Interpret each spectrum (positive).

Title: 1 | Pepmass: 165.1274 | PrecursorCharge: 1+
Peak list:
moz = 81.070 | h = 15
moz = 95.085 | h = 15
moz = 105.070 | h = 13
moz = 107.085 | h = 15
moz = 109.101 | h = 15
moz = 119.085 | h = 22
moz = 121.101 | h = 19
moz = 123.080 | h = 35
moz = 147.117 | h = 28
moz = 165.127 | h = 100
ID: Ion formula C11H17O+; adduct and structure open. Elutes at 7.9 min.
Peak formulas, by exact mass: m/z 81.070 C6H9+ loss of C5H8O; m/z 95.085 C7H11+ loss of C4H6O; m/z 105.070 C8H9+ loss of C3H8O; m/z 107.085 C8H11+ loss of C3H6O; m/z 109.101 C8H13+ loss of C3H4O; m/z 119.085 C9H11+ loss of C2H6O; m/z 147.117 C11H15+ loss of H2O; m/z 165.127 precursor

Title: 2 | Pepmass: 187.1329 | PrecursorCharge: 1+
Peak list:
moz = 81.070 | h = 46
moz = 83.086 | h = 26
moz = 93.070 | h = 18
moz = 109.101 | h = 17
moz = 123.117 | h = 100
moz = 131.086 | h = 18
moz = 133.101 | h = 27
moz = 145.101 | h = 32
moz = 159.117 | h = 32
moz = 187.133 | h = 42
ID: Ion formula C10H19O3+; adduct and structure open. May be an in-source fragment. Elutes at 8.0 min.
Peak formulas, by exact mass: m/z 81.070 C6H9+; m/z 83.086 C6H11+; m/z 93.070 C7H9+ loss of C3H10O3; m/z 109.101 C8H13+ loss of C2H6O3; m/z 133.101 C10H13+ loss of 3 H2O; m/z 187.133 precursor

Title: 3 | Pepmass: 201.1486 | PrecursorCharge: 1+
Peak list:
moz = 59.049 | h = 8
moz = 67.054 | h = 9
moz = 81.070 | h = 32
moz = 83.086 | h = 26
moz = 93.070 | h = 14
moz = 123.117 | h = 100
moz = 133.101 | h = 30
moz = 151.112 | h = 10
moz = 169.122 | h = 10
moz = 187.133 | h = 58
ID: Likely formula C11H20O3 ([M+H]+, ion C11H21O3+). Class: Fatty Acyls. Elutes at 8.0 min.
Peak formulas, by exact mass: m/z 59.049 C3H7O+; m/z 67.054 C5H7+; m/z 81.070 C6H9+; m/z 83.086 C6H11+; m/z 93.070 C7H9+; m/z 133.101 C10H13+ loss of CH8O3; m/z 151.112 C10H15O+ loss of CH6O2; m/z 169.122 C10H17O2+ loss of CH4O; m/z 187.133 C10H19O3+ loss of CH2
Structure candidates for C11H20O3 [M+H]+, most likely first: Methyl 9-oxodecanoate, COC(=O)CCCCCCCC(C)=O 0.43; methyl (2S,4S,6R)-2,4,6-trimethyl-7-oxoheptanoate, COC(=O)C(C)CC(C)CC(C)C=O 0.05; other 0.52

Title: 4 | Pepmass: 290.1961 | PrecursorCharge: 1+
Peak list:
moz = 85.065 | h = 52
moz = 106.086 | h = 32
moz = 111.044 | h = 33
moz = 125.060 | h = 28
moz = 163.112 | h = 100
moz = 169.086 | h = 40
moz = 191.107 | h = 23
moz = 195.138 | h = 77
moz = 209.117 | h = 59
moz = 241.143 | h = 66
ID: Ion formula C14H28NO5+; adduct and structure open. Elutes at 8.0 min.
Peak formulas, by exact mass: m/z 85.065 C5H9O+; m/z 111.044 C6H7O2+; m/z 125.060 C7H9O2+; m/z 163.112 C11H15O+; m/z 191.107 C12H15O2+ loss of C2H13NO3; m/z 195.138 C12H19O2+ loss of C2H9NO3; m/z 209.117 C12H17O3+ loss of C2H11NO2; m/z 241.143 C13H21O4+ loss of CH7NO

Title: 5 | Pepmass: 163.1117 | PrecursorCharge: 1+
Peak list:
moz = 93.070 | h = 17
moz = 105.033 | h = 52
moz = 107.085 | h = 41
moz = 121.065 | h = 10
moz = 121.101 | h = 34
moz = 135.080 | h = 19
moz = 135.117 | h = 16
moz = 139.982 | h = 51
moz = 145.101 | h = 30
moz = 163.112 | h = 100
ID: Ion formula C11H15O+; adduct and structure open. Elutes at 8.0 min.
Peak formulas, by exact mass: m/z 93.070 C7H9+ loss of C4H6O; m/z 105.033 C7H5O+ loss of C4H10; m/z 107.085 C8H11+ loss of C3H4O; m/z 121.065 C8H9O+ loss of C3H6; m/z 135.080 C9H11O+ loss of C2H4; m/z 135.117 C10H15+ loss of CO; m/z 145.101 C11H13+ loss of H2O; m/z 163.112 precursor

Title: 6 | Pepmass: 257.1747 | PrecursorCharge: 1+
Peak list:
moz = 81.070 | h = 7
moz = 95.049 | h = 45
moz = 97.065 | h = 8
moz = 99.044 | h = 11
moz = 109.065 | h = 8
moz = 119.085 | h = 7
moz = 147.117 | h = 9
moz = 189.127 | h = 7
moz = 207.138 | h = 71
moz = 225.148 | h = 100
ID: Likely formula C14H24O4 ([M+H]+, ion C14H25O4+). Elutes at 8.0 min.
Peak formulas, by exact mass: m/z 81.070 C6H9+; m/z 95.049 C6H7O+; m/z 97.065 C6H9O+; m/z 99.044 C5H7O2+; m/z 109.065 C7H9O+; m/z 119.085 C9H11+; m/z 147.117 C11H15+; m/z 189.127 C13H17O+ loss of CH8O3; m/z 207.138 C13H19O2+ loss of CH6O2; m/z 225.148 C13H21O3+ loss of CH4O

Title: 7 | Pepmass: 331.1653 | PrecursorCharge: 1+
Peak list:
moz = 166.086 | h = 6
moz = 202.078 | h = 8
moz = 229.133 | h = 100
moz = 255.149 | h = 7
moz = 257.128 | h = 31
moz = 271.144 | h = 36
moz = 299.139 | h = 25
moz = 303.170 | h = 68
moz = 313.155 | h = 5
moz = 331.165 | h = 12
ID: Likely formula C18H22N2O4 ([M+H]+, ion C18H23N2O4+). Elutes at 8.1 min.
Peak formulas, by exact mass: m/z 166.086 C9H12NO2+; m/z 229.133 C14H17N2O+; m/z 255.149 C16H19N2O+ loss of C2H4O3; m/z 257.128 C15H17N2O2+ loss of C3H6O2; m/z 271.144 C16H19N2O2+ loss of C2H4O2; m/z 299.139 C17H19N2O3+ loss of CH4O; m/z 303.170 C17H23N2O3+ loss of CO; m/z 313.155 C18H21N2O3+ loss of H2O; m/z 331.165 precursor
Structure candidates for C18H22N2O4 [M+H]+, most likely first: CCC1=C(C)C(=O)NC1=Cc1[nH]c(C=O)c(CCC(=O)OC)c1C 0.30; CCC1=C(C)C(=Cc2[nH]c(C=O)c(CCC(=O)OC)c2C)NC1=O 0.05; other 0.65

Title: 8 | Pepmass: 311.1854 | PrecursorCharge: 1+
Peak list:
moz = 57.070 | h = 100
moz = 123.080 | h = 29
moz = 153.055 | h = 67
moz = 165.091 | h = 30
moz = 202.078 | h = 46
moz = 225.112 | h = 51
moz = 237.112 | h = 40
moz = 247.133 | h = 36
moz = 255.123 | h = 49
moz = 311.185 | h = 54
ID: Ion formula C17H27O5+; adduct and structure open. Elutes at 8.1 min.
Peak formulas, by exact mass: m/z 57.070 C4H9+; m/z 153.055 C8H9O3+; m/z 165.091 C10H13O2+; m/z 225.112 C12H17O4+ loss of C5H10O; m/z 237.112 C13H17O4+ loss of C4H10O; m/z 247.133 C15H19O3+ loss of C2H8O2; m/z 255.123 C13H19O5+ loss of C4H8; m/z 311.185 precursor

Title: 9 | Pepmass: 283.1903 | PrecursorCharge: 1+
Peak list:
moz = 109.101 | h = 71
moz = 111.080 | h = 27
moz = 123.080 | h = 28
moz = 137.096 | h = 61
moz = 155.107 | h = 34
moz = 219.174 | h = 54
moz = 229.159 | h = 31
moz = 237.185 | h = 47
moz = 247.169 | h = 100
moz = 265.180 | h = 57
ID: Ion formula C16H27O4+; adduct and structure open. Elutes at 8.1 min.
Peak formulas, by exact mass: m/z 109.101 C8H13+; m/z 111.080 C7H11O+; m/z 155.107 C9H15O2+; m/z 219.174 C15H23O+ loss of CH2O2 + H2O; m/z 229.159 C16H21O+ loss of 3 H2O; m/z 237.185 C15H25O2+ loss of CH2O2; m/z 247.169 C16H23O2+ loss of 2 H2O; m/z 265.180 C16H25O3+ loss of H2O

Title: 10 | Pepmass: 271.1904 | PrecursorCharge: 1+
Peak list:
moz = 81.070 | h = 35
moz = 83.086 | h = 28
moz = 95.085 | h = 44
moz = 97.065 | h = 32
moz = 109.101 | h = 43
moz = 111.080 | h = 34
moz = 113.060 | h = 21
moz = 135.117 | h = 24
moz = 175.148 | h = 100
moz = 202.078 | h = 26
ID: Likely formula C15H26O4 ([M+H]+, ion C15H27O4+). Elutes at 8.1 min.
Peak formulas, by exact mass: m/z 81.070 C6H9+; m/z 83.086 C6H11+; m/z 95.085 C7H11+; m/z 97.065 C6H9O+; m/z 109.101 C8H13+; m/z 111.080 C7H11O+; m/z 113.060 C6H9O2+; m/z 135.117 C10H15+; m/z 175.148 C13H19+ loss of C2H8O4

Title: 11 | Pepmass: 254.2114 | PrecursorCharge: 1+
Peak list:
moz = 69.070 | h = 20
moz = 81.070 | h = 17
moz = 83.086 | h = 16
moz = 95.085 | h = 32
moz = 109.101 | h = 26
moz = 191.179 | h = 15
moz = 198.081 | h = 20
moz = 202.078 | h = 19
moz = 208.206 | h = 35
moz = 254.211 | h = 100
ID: Ion formula C15H28NO2+; adduct and structure open. Elutes at 8.1 min.
Peak formulas, by exact mass: m/z 69.070 C5H9+; m/z 81.070 C6H9+; m/z 83.086 C6H11+; m/z 95.085 C7H11+; m/z 109.101 C8H13+; m/z 191.179 C14H23+ loss of CH5NO2; m/z 208.206 C14H26N+ loss of CH2O2; m/z 254.211 precursor

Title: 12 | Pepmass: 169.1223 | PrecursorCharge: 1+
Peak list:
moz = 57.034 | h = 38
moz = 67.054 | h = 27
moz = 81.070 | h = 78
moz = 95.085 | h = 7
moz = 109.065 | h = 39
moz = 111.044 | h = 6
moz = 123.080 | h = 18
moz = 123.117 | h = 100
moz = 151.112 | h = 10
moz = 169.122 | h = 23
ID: Likely formula C10H16O2 ([M+H]+, ion C10H17O2+). Elutes at 8.2 min.
Peak formulas, by exact mass: m/z 57.034 C3H5O+; m/z 67.054 C5H7+; m/z 81.070 C6H9+ loss of C4H8O2; m/z 95.085 C7H11+ loss of C3H6O2; m/z 109.065 C7H9O+ loss of C3H8O; m/z 111.044 C6H7O2+ loss of C4H10; m/z 151.112 C10H15O+ loss of H2O; m/z 169.122 precursor
Structure candidates for C10H16O2 [M+H]+, most likely first: Chrysanthemic acid, CC(C)=CC1C(C(=O)O)C1(C)C 0.10; CC1COC(=O)C2C(C)CCC12 0.07; other 0.83

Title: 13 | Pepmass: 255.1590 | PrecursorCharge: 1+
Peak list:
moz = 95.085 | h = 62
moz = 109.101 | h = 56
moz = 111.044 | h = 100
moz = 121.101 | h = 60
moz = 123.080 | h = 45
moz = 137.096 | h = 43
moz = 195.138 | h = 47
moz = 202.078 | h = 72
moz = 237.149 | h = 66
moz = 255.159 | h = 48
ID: Ion formula C14H23O4+; adduct and structure open. May be an in-source fragment. Elutes at 8.2 min.
Peak formulas, by exact mass: m/z 95.085 C7H11+; m/z 109.101 C8H13+; m/z 111.044 C6H7O2+; m/z 195.138 C12H19O2+ loss of C2H4O2; m/z 237.149 C14H21O3+ loss of H2O; m/z 255.159 precursor

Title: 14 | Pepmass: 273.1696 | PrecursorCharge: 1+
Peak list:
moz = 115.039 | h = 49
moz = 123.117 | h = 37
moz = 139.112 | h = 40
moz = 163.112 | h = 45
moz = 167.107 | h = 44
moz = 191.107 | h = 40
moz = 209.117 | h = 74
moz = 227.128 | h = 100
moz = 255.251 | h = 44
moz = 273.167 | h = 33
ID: Likely formula C14H24O5 ([M+H]+, ion C14H25O5+). Elutes at 8.2 min.
Peak formulas, by exact mass: m/z 115.039 C5H7O3+; m/z 139.112 C9H15O+; m/z 163.112 C11H15O+; m/z 167.107 C10H15O2+; m/z 191.107 C12H15O2+ loss of C2H10O3; m/z 209.117 C12H17O3+ loss of C2H8O2; m/z 227.128 C12H19O4+ loss of C2H6O; m/z 273.167 precursor

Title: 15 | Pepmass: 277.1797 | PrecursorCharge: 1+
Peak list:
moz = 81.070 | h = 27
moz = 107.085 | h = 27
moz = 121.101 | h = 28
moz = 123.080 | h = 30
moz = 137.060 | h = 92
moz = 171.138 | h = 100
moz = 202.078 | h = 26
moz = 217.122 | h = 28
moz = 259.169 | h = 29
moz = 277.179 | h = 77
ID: Ion formula C17H25O3+; adduct and structure open. Elutes at 8.2 min.
Peak formulas, by exact mass: m/z 81.070 C6H9+; m/z 107.085 C8H11+; m/z 137.060 C8H9O2+; m/z 171.138 C10H19O2+; m/z 217.122 C14H17O2+ loss of C3H8O; m/z 259.169 C17H23O2+ loss of H2O; m/z 277.179 precursor

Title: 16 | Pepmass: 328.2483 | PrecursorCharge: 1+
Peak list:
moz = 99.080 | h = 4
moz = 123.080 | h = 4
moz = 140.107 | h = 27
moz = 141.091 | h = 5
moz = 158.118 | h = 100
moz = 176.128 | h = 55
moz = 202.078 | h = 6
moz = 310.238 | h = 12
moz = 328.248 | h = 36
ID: C18H33NO4, [M+H]+: CC(C)CC1NC(=O)CCCCCCCC(C)OC(=O)CC1O or an isomer (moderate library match). Elutes at 8.3 min.
Peak formulas, by exact mass: m/z 140.107 C8H14NO+; m/z 158.118 C8H16NO2+; m/z 176.128 C8H18NO3+; m/z 310.238 C18H32NO3+ loss of H2O; m/z 328.248 precursor

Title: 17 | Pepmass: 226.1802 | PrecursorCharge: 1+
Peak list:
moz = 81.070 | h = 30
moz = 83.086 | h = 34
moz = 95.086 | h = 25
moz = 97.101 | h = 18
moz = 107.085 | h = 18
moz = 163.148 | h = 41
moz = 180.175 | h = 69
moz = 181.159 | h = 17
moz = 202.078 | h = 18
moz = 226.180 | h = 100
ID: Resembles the [M+H-H2O]+ spectrum of FA 13:1;O2 (m/z 227.1642); the precursor differs by +HN -O. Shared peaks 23, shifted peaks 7. Ion formula C13H24NO2+. Probably O replaced by NH (such as acid to amide); the site is not known. Treat the relationship as a lead only. Elutes at 8.4 min.
Peak formulas, by exact mass: m/z 81.070 C6H9+; m/z 83.086 C6H11+; m/z 95.086 C7H11+; m/z 97.101 C7H13+; m/z 107.085 C8H11+; m/z 163.148 C12H19+ loss of CH5NO2; m/z 180.175 C12H22N+ loss of CH2O2; m/z 181.159 C12H21O+ loss of CH3NO; m/z 226.180 precursor

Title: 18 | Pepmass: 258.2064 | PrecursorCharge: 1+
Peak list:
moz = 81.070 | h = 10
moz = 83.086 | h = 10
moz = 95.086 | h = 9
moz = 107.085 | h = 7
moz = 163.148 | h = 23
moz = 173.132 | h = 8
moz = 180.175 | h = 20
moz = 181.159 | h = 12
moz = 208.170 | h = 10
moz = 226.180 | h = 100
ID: Likely formula C14H27NO3 ([M+H]+, ion C14H28NO3+). Elutes at 8.4 min.
Peak formulas, by exact mass: m/z 81.070 C6H9+; m/z 83.086 C6H11+; m/z 95.086 C7H11+; m/z 107.085 C8H11+; m/z 163.148 C12H19+ loss of C2H9NO3; m/z 173.132 C13H17+ loss of CH11NO3; m/z 180.175 C12H22N+ loss of C2H6O3; m/z 181.159 C12H21O+ loss of C2H7NO2; m/z 208.170 C13H22NO+ loss of CH6O2; m/z 226.180 C13H24NO2+ loss of CH4O
Structure candidates for C14H27NO3 [M+H]+, most likely first: COC(=O)CCCCCCCCCCCC(N)=O (in silico) 0.09; 14-amino-14-oxotetradecanoic acid, NC(=O)CCCCCCCCCCCCC(=O)O (in silico) 0.03; other 0.88

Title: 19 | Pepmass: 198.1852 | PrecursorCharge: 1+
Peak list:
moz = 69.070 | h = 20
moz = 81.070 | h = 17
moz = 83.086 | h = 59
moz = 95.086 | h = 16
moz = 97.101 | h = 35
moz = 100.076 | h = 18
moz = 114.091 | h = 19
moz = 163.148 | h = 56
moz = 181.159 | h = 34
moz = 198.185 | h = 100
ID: Ion formula C12H24NO+; adduct and structure open. Elutes at 8.4 min.
Peak formulas, by exact mass: m/z 69.070 C5H9+; m/z 81.070 C6H9+; m/z 83.086 C6H11+; m/z 95.086 C7H11+; m/z 97.101 C7H13+; m/z 100.076 C5H10NO+ loss of C7H14; m/z 114.091 C6H12NO+ loss of C6H12; m/z 163.148 C12H19+ loss of H2O + NH3; m/z 181.159 C12H21O+ loss of NH3; m/z 198.185 precursor

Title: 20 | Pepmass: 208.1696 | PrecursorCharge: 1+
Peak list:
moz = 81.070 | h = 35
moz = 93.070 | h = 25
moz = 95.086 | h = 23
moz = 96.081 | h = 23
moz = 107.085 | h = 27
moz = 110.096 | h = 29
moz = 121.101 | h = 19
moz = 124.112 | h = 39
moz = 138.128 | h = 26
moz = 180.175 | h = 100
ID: Ion formula C13H22NO+; adduct and structure open. Elutes at 8.5 min.
Peak formulas, by exact mass: m/z 81.070 C6H9+; m/z 93.070 C7H9+; m/z 95.086 C7H11+; m/z 96.081 C6H10N+; m/z 107.085 C8H11+; m/z 110.096 C7H12N+ loss of C6H10O; m/z 124.112 C8H14N+ loss of C5H8O; m/z 138.128 C9H16N+ loss of C4H6O; m/z 180.175 C12H22N+ loss of CO

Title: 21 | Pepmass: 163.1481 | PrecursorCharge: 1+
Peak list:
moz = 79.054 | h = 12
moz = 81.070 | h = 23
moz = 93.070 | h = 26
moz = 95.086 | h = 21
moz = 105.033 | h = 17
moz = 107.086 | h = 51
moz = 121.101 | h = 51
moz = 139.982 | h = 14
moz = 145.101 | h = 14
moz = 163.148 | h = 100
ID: Ion formula C12H19+; adduct and structure open. May be an in-source fragment. Elutes at 8.5 min.
Peak formulas, by exact mass: m/z 79.054 C6H7+ loss of C6H12; m/z 81.070 C6H9+ loss of C6H10; m/z 93.070 C7H9+ loss of C5H10; m/z 95.086 C7H11+ loss of C5H8; m/z 107.086 C8H11+ loss of C4H8; m/z 163.148 precursor

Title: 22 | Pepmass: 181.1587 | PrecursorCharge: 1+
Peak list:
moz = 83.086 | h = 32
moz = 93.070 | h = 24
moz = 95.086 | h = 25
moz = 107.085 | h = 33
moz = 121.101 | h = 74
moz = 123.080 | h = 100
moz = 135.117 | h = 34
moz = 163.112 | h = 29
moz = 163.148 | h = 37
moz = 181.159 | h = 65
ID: Ion formula C12H21O+; adduct and structure open. May be an in-source fragment of scan 17. Elutes at 8.5 min.
Peak formulas, by exact mass: m/z 83.086 C6H11+ loss of C6H10O; m/z 93.070 C7H9+ loss of C5H12O; m/z 95.086 C7H11+ loss of C5H10O; m/z 107.085 C8H11+ loss of C4H10O; m/z 135.117 C10H15+ loss of C2H6O; m/z 163.148 C12H19+ loss of H2O; m/z 181.159 precursor

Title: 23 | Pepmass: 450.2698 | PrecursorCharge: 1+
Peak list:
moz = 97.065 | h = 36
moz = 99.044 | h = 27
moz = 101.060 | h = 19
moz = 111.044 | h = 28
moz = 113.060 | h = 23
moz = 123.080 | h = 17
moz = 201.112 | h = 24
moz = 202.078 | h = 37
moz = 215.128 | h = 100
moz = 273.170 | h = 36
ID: Likely formula C21H36O9 ([M+NH4]+, ion C21H40NO9+). Elutes at 8.5 min.
Peak formulas, by exact mass: m/z 97.065 C6H9O+; m/z 99.044 C5H7O2+; m/z 101.060 C5H9O2+; m/z 111.044 C6H7O2+; m/z 113.060 C6H9O2+; m/z 201.112 C10H17O4+; m/z 215.128 C11H19O4+; m/z 273.170 C14H25O5+

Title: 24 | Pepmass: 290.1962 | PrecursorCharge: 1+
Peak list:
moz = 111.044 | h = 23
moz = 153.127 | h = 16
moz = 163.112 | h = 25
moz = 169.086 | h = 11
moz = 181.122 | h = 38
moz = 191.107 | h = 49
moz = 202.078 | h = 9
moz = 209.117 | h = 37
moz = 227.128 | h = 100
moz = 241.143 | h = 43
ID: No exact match. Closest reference: 4-Oxododecanedioic acid, O=C(O)CCCCCCCC(=O)CCC(=O)O ([M+NH4]+ 262.1649), shifted by +28.0313 (+C2H4). (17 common, 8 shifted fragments) So [M+NH4]+ of C14H24O5. The link is tentative. Elutes at 8.5 min.
Peak formulas, by exact mass: m/z 111.044 C6H7O2+; m/z 153.127 C10H17O+; m/z 163.112 C11H15O+; m/z 181.122 C11H17O2+; m/z 191.107 C12H15O2+ loss of C2H13NO3; m/z 209.117 C12H17O3+ loss of C2H11NO2; m/z 227.128 C12H19O4+ loss of C2H9NO

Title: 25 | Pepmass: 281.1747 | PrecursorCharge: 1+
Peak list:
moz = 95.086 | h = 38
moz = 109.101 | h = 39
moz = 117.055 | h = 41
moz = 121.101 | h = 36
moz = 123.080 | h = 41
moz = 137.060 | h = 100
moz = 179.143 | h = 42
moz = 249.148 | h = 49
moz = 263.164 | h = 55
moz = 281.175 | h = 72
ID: Ion formula C16H25O4+; adduct and structure open. Elutes at 8.6 min.
Peak formulas, by exact mass: m/z 95.086 C7H11+; m/z 109.101 C8H13+; m/z 117.055 C5H9O3+; m/z 137.060 C8H9O2+; m/z 179.143 C12H19O+; m/z 249.148 C15H21O3+ loss of CH4O; m/z 263.164 C16H23O3+ loss of H2O; m/z 281.175 precursor

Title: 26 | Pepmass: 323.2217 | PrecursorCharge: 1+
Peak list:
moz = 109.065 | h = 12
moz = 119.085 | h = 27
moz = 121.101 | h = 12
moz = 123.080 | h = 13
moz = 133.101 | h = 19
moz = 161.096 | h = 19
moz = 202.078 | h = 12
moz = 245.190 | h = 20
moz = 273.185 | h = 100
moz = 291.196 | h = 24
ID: Ion formula C19H31O4+; adduct and structure open. Elutes at 8.6 min.
Peak formulas, by exact mass: m/z 109.065 C7H9O+; m/z 119.085 C9H11+; m/z 133.101 C10H13+; m/z 161.096 C11H13O+; m/z 245.190 C17H25O+ loss of C2H6O3; m/z 273.185 C18H25O2+ loss of CH6O2; m/z 291.196 C18H27O3+ loss of CH4O

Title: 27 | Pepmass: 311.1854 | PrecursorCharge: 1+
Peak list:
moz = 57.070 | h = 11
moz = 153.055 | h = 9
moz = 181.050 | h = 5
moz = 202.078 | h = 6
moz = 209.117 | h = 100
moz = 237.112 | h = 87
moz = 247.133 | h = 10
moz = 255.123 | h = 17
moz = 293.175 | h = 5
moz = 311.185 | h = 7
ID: Ion formula C17H27O5+; adduct and structure open. Elutes at 8.6 min.
Peak formulas, by exact mass: m/z 57.070 C4H9+; m/z 153.055 C8H9O3+; m/z 181.050 C9H9O4+; m/z 209.117 C12H17O3+; m/z 237.112 C13H17O4+ loss of C4H10O; m/z 247.133 C15H19O3+ loss of C2H8O2; m/z 255.123 C13H19O5+ loss of C4H8; m/z 293.175 C17H25O4+ loss of H2O; m/z 311.185 precursor

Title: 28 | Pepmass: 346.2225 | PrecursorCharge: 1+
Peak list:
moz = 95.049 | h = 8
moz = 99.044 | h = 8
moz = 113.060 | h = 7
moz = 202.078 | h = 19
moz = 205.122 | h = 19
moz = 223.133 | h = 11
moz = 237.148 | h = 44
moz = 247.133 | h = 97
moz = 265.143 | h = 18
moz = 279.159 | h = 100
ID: Likely formula C17H28O6 ([M+NH4]+, ion C17H32NO6+). Elutes at 8.6 min.
Peak formulas, by exact mass: m/z 95.049 C6H7O+; m/z 99.044 C5H7O2+; m/z 113.060 C6H9O2+; m/z 237.148 C14H21O3+; m/z 247.133 C15H19O3+ loss of C2H13NO3; m/z 265.143 C15H21O4+ loss of C2H11NO2; m/z 279.159 C16H23O4+ loss of CH9NO2

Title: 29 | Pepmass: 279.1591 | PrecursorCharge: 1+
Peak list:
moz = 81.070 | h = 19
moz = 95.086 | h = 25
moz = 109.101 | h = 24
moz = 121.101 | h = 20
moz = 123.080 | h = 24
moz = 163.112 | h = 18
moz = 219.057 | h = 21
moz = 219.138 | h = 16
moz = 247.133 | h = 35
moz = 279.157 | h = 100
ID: Ion formula C16H23O4+; adduct and structure open. Elutes at 8.6 min.
Peak formulas, by exact mass: m/z 81.070 C6H9+; m/z 95.086 C7H11+; m/z 109.101 C8H13+; m/z 163.112 C11H15O+; m/z 219.138 C14H19O2+ loss of C2H4O2; m/z 247.133 C15H19O3+ loss of CH4O; m/z 279.157 precursor

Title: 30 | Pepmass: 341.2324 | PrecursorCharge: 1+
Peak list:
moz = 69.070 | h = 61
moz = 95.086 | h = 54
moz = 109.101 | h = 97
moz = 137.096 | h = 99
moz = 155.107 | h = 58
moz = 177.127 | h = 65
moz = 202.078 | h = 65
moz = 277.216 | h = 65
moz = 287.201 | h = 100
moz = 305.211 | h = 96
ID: Ion formula C19H33O5+; adduct and structure open. Elutes at 8.6 min.
Peak formulas, by exact mass: m/z 69.070 C5H9+; m/z 95.086 C7H11+; m/z 109.101 C8H13+; m/z 155.107 C9H15O2+; m/z 177.127 C12H17O+; m/z 277.216 C18H29O2+ loss of CH2O2 + H2O; m/z 287.201 C19H27O2+ loss of 3 H2O; m/z 305.211 C19H29O3+ loss of 2 H2O

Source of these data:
Source given for the study: environmental samples
Study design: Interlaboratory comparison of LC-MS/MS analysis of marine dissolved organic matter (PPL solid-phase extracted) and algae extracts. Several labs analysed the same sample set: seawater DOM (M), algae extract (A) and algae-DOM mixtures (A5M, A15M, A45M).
Material: algae extract 45% in marine DOM
Method: laboratory 19
Extract: PPL solid-phase extraction
Study: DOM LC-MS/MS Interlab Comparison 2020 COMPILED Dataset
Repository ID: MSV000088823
